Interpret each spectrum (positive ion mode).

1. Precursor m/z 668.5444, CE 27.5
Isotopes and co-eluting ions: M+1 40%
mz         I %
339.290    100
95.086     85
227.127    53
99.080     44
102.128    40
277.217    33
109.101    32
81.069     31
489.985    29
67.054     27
Ion formula probably C39H74NO7+. tR 12.6 min.
Annotated peaks: 67.054 C5H7+; 81.069 C6H9+; 95.086 C7H11+; 99.080 C6H11O+; 102.128 C6H16N+; 109.101 C8H13+; 227.127 C12H19O4+; 277.217 C18H29O2+; 339.290 C21H39O3+
Structure candidates for C39H70O7 [M+NH4]+, most likely first: 19% calamistrin B, CCCCCCCCCCCCC(O)C1CCC(C(CC(O)CCCCCCCCCCCCC2=CC(C)OC2=O)OC(C)=O)O1; 81% something else

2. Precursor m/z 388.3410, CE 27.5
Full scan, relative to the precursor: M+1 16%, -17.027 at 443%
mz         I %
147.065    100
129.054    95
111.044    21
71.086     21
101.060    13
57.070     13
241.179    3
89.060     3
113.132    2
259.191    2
Ion formula C22H46NO4+; adduct and structure open. Likely class: Fatty Acyls. tR 12.6 min.
Annotated peaks: 57.070 C4H9+; 71.086 C5H11+; 101.060 C5H9O2+; 111.044 C6H7O2+; 129.054 C6H9O3+; 147.065 C6H11O4+

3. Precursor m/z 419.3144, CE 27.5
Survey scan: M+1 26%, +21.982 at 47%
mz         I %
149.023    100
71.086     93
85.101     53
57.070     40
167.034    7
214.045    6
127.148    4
Level 4: C26H42O4 | [M+H]+. tR 12.6 min.
Annotated peaks: 57.070 C4H9+; 71.086 C5H11+; 85.101 C6H13+; 127.148 C9H19+; 149.023 C8H5O3+; 167.034 C8H7O4+

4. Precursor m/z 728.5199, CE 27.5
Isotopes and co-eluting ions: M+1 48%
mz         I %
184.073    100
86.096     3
PC 32:3, C40H74NO8P, [M+H]+; phosphatidylcholine by its class-specific fragments. tR 12.6 min.

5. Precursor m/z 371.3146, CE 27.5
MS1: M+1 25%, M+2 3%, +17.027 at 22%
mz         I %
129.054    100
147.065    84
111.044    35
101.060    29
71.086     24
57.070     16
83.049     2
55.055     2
[M+H]+ of Di(2-ethylhexyl) adipate (C22H42O4); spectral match. CCCCC(CC)COC(=O)CCCCC(=O)OCC(CC)CCCC. tR 12.6 min.
Annotated peaks: 55.055 C4H7+; 57.070 C4H9+ from *CCCC; 71.086 C5H11+; 101.060 C5H9O2+; 111.044 C6H7O2+; 129.054 C6H9O3+; 147.065 C6H11O4+

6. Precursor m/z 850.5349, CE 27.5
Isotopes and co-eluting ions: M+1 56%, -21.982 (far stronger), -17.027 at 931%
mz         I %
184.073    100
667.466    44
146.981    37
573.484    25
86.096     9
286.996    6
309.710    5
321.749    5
Ion formula C48H78NNaO8P+; adduct and structure open. tR 12.6 min.
Annotated peaks: 86.096 C5H12N+; 146.981 C2H5NaO4P+; 573.484 C35H66NaO4+; 667.466 C36H69NaO7P+

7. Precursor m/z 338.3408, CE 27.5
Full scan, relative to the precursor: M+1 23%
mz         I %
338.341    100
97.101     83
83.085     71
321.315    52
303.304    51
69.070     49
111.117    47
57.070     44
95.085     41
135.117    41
Ion formula C22H44NO+; adduct and structure open. Likely class: Fatty Acyls. May be an in-source fragment. tR 12.7 min.
Annotated peaks: 57.070 C4H9+; 69.070 C5H9+; 83.085 C6H11+; 95.085 C7H11+; 97.101 C7H13+; 111.117 C8H15+; 135.117 C10H15+; 303.304 C22H39+; 321.315 C22H41O+; 338.341 C22H44NO+ (precursor)

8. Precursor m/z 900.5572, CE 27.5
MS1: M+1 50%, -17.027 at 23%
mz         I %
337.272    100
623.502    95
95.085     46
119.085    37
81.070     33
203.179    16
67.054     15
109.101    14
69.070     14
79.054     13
[M+NH4]+ of PI 38:6, C47H79O13P (rule-based lipid annotation). Only the total of carbons and double bonds is known. tR 12.7 min.
Annotated peaks: 67.054 C5H7+; 69.070 C5H9+; 79.054 C6H7+; 81.070 C6H9+; 95.085 C7H11+; 109.101 C8H13+; 119.085 C9H11+; 203.179 C15H23+; 337.272 C21H37O3+

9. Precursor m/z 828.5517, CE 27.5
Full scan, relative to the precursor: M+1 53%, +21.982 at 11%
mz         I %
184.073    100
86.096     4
Likely formula C48H78NO8P ([M+H]+, ion C48H79NO8P+). tR 12.7 min.
Annotated peaks: 86.096 C5H12N+

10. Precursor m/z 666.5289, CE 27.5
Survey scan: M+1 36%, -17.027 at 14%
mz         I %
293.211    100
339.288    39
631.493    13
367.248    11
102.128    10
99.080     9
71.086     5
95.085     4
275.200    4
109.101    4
Ion formula C39H72NO7+; adduct and structure open. tR 12.7 min.
Annotated peaks: 71.086 C5H11+; 95.085 C7H11+; 99.080 C6H11O+; 275.200 C18H27O2+; 293.211 C18H29O3+; 339.288 C21H39O3+; 367.248 C21H35O5+; 631.493 C39H67O6+

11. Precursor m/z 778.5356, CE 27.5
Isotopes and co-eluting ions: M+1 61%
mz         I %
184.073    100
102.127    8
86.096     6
phosphatidylcholine; PC 36:6; C44H76NO8P; [M+H]+. tR 12.7 min.
Annotated peaks: 86.096 C5H12N+; 102.127 C6H16N+

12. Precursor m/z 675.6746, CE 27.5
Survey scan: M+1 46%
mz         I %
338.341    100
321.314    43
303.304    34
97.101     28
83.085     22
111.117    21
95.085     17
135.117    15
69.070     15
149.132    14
Ion formula C44H87N2O2+; adduct and structure open. Likely class: Fatty Acyls. tR 12.7 min.
Annotated peaks: 69.070 C5H9+; 83.085 C6H11+; 95.085 C7H11+; 97.101 C7H13+; 111.117 C8H15+; 135.117 C10H15+; 149.132 C11H17+; 303.304 C22H39+; 321.314 C22H41O+; 338.341 C22H44NO+

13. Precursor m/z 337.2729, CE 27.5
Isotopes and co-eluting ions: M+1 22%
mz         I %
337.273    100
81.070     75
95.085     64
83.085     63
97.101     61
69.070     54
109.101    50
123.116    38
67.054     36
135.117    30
Ion formula C21H37O3+; adduct and structure open. May be an in-source fragment. tR 12.7 min.
Annotated peaks: 67.054 C5H7+; 69.070 C5H9+; 81.070 C6H9+; 83.085 C6H11+; 95.085 C7H11+; 97.101 C7H13+; 109.101 C8H13+; 123.116 C9H15+; 135.117 C10H15+; 337.273 C21H37O3+ (precursor)

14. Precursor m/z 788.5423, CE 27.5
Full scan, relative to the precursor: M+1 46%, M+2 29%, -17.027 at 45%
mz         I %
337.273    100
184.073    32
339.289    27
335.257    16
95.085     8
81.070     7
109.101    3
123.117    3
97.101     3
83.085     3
Ion formula C42H79NO10P+; adduct and structure open. tR 12.7 min.
Annotated peaks: 81.070 C6H9+; 95.085 C7H11+; 335.257 C21H35O3+; 337.273 C21H37O3+; 339.289 C21H39O3+

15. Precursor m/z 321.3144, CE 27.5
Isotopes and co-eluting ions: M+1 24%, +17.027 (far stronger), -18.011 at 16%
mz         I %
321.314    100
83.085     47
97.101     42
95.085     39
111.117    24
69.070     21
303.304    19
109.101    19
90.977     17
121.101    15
Ion formula C22H41O+; adduct and structure open. May be an in-source fragment. tR 12.7 min.
Annotated peaks: 69.070 C5H9+; 83.085 C6H11+; 95.085 C7H11+; 97.101 C7H13+; 109.101 C8H13+; 111.117 C8H15+; 121.101 C9H13+; 303.304 C22H39+; 321.314 C22H41O+ (precursor)

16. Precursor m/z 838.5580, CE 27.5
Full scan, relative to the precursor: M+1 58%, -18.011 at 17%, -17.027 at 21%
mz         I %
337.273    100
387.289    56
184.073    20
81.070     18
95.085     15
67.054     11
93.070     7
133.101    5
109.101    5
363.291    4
Ion formula C46H81NO10P+; adduct and structure open. tR 12.8 min.
Annotated peaks: 67.054 C5H7+; 81.070 C6H9+; 93.070 C7H9+; 95.085 C7H11+; 109.101 C8H13+; 133.101 C10H13+; 337.273 C21H37O3+; 387.289 C25H39O3+

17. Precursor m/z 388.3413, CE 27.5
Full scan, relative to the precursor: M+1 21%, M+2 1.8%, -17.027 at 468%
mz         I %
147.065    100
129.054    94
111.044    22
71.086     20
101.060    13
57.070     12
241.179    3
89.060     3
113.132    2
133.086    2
Ion formula C22H46NO4+; adduct and structure open. tR 12.8 min.
Annotated peaks: 57.070 C4H9+; 71.086 C5H11+; 101.060 C5H9O2+; 111.044 C6H7O2+; 129.054 C6H9O3+; 147.065 C6H11O4+

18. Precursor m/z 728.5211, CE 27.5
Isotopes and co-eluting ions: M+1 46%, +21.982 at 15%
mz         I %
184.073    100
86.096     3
Lipid PC 32:3 (C40H74NO8P, [M+H]+); chains and positions are not fixed. tR 12.8 min.

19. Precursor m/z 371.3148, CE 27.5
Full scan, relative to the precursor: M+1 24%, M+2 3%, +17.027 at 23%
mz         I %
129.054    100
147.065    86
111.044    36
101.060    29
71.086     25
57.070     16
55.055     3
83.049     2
Level 2: Di(2-ethylhexyl) adipate | C22H42O4 | [M+H]+ | CCCCC(CC)COC(=O)CCCCC(=O)OCC(CC)CCCC. tR 12.8 min.
Annotated peaks: 55.055 C4H7+; 57.070 C4H9+ from *CCCC; 71.086 C5H11+; 101.060 C5H9O2+; 111.044 C6H7O2+; 129.054 C6H9O3+; 147.065 C6H11O4+

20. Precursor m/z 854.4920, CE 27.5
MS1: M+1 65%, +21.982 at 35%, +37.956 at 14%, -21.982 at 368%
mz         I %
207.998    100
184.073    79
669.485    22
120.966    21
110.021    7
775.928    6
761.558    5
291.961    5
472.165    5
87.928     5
Likely formula C46H74NO10P ([M+Na]+, ion C46H74NNaO10P+). tR 12.8 min.
Annotated peaks: 110.021 C3H5NNaO2+; 207.998 C3H8NNaO6P+

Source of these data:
Acquired on: Thermo Q Exactive Orbitrap
Run type: pooled QC
Method: positive mode
This injection: chromatography: Reversed phase; Imtakt Cadenza CD-C18 (150 x 2.1mm, 3um); treatment: Control Diet; genotype: CHCHD10 S55L Het
Project: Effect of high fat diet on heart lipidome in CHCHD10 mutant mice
